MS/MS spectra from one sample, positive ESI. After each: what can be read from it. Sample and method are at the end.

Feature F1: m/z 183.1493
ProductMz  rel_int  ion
100.0758  100  C5H10NO+
156.1385  42  C9H18NO+
83.0493  10  C5H7O+
183.1495  6  C10H19N2O+ (precursor)
113.9638  5
123.0805  4
85.0649  3
84.0810  3
131.9743  3
Which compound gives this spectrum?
The ion is C10H19N2O+. Observed at 356 s.

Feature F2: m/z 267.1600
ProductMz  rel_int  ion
267.1579  100  C15H23O4+ (precursor)
249.1482  80  C15H21O3+
197.1649  73
249.1118  71
123.0807  55  C8H11O+
207.1384  53  C13H19O2+
207.1016  49  C12H15O3+
121.1012  47  C9H13+
209.1174  45  C12H17O3+
119.0855  43  C9H11+
What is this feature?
The ion is C15H23O4+. Observed at 358 s.

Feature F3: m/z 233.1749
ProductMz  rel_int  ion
117.0911  100  C6H13O2+
187.1121  66
115.0756  55  C6H11O2+
81.0702  50  C6H9+
173.0963  44
215.1072  43
173.1325  42
99.0807  37  C6H11O+
159.1174  35
145.1016  31  C11H13+
Which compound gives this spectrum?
The ion is C12H25O4+. Observed at 372 s.

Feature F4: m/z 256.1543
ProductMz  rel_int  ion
111.0442  100  C6H7O2+
111.0805  42  C7H11O+
239.1280  38  C13H19O4+
193.1225  28  C12H17O2+
121.1013  15  C9H13+
221.1176  14  C13H17O3+
109.0650  6  C7H9O+
175.1119  4
123.0807  3
256.1528  3  C13H22NO4+ (precursor)
Identity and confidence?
Likely formula C13H18O4 ([M+NH4]+, ion C13H22NO4+). Observed at 356 s.

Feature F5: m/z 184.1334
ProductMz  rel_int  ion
156.1386  100  C9H18NO+
100.0758  25  C5H10NO+
85.0650  25  C5H9O+
91.0544  24  C7H7+
101.0791  20
184.1334  18  C10H18NO2+ (precursor)
157.1424  14
113.9638  6
124.0842  5
152.0165  5
What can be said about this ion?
The ion is C10H18NO2+. Observed at 380 s.

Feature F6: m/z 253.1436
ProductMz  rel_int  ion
253.1433  100  C14H21O4+ (precursor)
195.1018  77  C11H15O3+
113.0598  54  C6H9O2+
123.0806  36  C8H11O+
193.1225  32  C12H17O2+
153.0913  28  C9H13O2+
175.1119  27  C12H15O+
175.0757  22  C11H11O2+
235.1332  22  C14H19O3+
221.0793  17
What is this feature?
The ion is C14H21O4+. Observed at 346 s.

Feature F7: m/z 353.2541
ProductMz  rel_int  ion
103.0755  100  C5H11O2+
117.0912  47  C6H13O2+
131.0704  27  C6H11O3+
335.1493  23
161.1174  22  C8H17O3+
317.1383  19
289.1439  16
257.1173  13
275.1278  13
119.0856  13  C9H11+
Which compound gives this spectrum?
Likely formula C17H36O7 ([M+H]+, ion C17H37O7+). Observed at 337 s.

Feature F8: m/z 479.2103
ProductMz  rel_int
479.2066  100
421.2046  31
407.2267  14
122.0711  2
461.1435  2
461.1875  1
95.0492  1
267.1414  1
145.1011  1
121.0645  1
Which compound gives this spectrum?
Not annotated. Observed at 282 s.

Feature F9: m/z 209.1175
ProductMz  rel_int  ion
209.1173  100  C12H17O3+ (precursor)
123.0806  63  C8H11O+
191.1068  56  C12H15O2+
139.1119  48  C9H15O+
135.0807  46  C9H11O+
149.0963  45  C10H13O+
151.0756  36  C9H11O2+
107.0857  34  C8H11+
163.1120  33  C11H15O+
121.1013  32  C9H13+
What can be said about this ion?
The ion is C12H17O3+. Observed at 345 s.

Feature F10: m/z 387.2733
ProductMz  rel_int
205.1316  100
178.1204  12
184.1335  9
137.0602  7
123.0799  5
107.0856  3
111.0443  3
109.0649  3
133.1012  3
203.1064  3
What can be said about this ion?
No annotation. Observed at 352 s.

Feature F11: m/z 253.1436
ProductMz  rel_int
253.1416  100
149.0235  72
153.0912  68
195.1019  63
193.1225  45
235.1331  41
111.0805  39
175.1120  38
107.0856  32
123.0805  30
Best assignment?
Unassigned. Observed at 360 s.

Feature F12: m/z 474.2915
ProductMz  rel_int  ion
117.0548  100  C5H9O3+
89.0599  52  C4H9O2+
133.0860  39  C6H13O3+
283.1747  21  C12H27O7+
87.0444  14  C4H7O2+
103.0391  14  C4H7O3+
177.1125  13  C8H17O4+
131.0706  9  C6H11O3+
447.3478  8
101.0598  5  C5H9O2+
Identity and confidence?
Likely formula C20H40O11 ([M+NH4]+, ion C20H44NO11+). Likely class: Carboxylic acids and derivatives. Observed at 288 s.
Chance of each structure for C20H40O11 [M+NH4]+: COCCOCCOCCOCCOCCOCCOCCOCCOCC(=O)OC (0.34) | none of these (0.66)

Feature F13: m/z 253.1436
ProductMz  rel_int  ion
113.0598  100  C6H9O2+
235.1332  36  C14H19O3+
253.1434  30  C14H21O4+ (precursor)
123.0805  28  C8H11O+
207.1382  22  C13H19O2+
189.1277  20  C13H17O+
125.0599  14  C7H9O2+
217.1227  10  C14H17O2+
149.0963  9  C10H13O+
107.0856  8  C8H11+
Identity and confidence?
The ion is C14H21O4+. Observed at 366 s.

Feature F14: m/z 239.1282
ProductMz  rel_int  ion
193.1226  100  C12H17O2+
109.0650  59  C7H9O+
113.0598  44
179.1069  36  C11H15O2+
221.1179  35  C13H17O3+
239.1269  31  C13H19O4+ (precursor)
85.0286  28
109.1014  26  C8H13+
175.1120  26  C12H15O+
161.0963  22  C11H13O+
Which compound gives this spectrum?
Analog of Methyl jasmonate (CCC=CCC1C(=O)CCC1CC(=O)OC); mass difference +13.9793, +O -H2. 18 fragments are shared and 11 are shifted. So [M+H]+ of C13H18O4. The formula is firmer than the structure. Observed at 339 s.

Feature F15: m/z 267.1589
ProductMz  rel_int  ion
249.1487  100  C15H21O3+
231.1383  92  C15H19O2+
267.1585  55  C15H23O4+ (precursor)
207.1382  32  C13H19O2+
189.1274  30  C13H17O+
221.1540  25  C14H21O2+
179.1069  23  C11H15O2+
203.1433  19  C14H19O+
119.0856  17  C9H11+
161.0962  13  C11H13O+
Which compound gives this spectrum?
Likely formula C15H22O4 ([M+H]+, ion C15H23O4+). Likely class: Prenol lipids. Observed at 374 s.

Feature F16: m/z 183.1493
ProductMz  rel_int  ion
100.0758  100  C5H10NO+
156.1386  43  C9H18NO+
113.9638  12
83.0494  11  C5H7O+
183.1496  8  C10H19N2O+ (precursor)
123.0805  6  C8H11O+
131.9744  5
85.0649  4  C5H9O+
84.0809  3
95.0856  3
What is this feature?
Likely formula C10H18N2O ([M+H]+, ion C10H19N2O+). Observed at 363 s.

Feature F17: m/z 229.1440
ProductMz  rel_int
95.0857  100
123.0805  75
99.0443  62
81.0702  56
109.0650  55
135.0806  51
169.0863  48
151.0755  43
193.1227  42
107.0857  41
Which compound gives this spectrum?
Not annotated. Observed at 321 s.

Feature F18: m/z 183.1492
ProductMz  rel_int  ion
100.0758  100  C5H10NO+
156.1385  44  C9H18NO+
83.0493  11  C5H7O+
183.1494  6  C10H19N2O+ (precursor)
85.0649  4
84.0810  3
Identity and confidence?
Likely formula C10H18N2O ([M+H]+, ion C10H19N2O+). Observed at 350 s.

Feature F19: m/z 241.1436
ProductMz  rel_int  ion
113.0598  100  C6H9O2+
111.0806  36  C7H11O+
223.1333  20  C13H19O3+
177.1276  14  C12H17O+
121.1012  11  C9H13+
205.1225  9  C13H17O2+
195.1381  6  C12H19O2+
241.1428  4  C13H21O4+ (precursor)
119.0856  4
159.1170  4
Best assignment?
The ion is C13H21O4+. Observed at 385 s.

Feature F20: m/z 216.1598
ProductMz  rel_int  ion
132.1020  100  C6H14NO2+
156.1385  22  C9H18NO+
184.1334  11  C10H18NO2+
216.1595  4  C11H22NO3+ (precursor)
85.0649  3
115.0754  3
What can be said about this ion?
Likely formula C11H21NO3 ([M+H]+, ion C11H22NO3+). Observed at 379 s.

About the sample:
Organism or sample type: Pseudo-nitzschia multiseries
MS platform: Q-Exactive
Extract: filtered (DOM)
Material: culture dissolved organic matter
Title: Pseudonitzschia Metabolomes
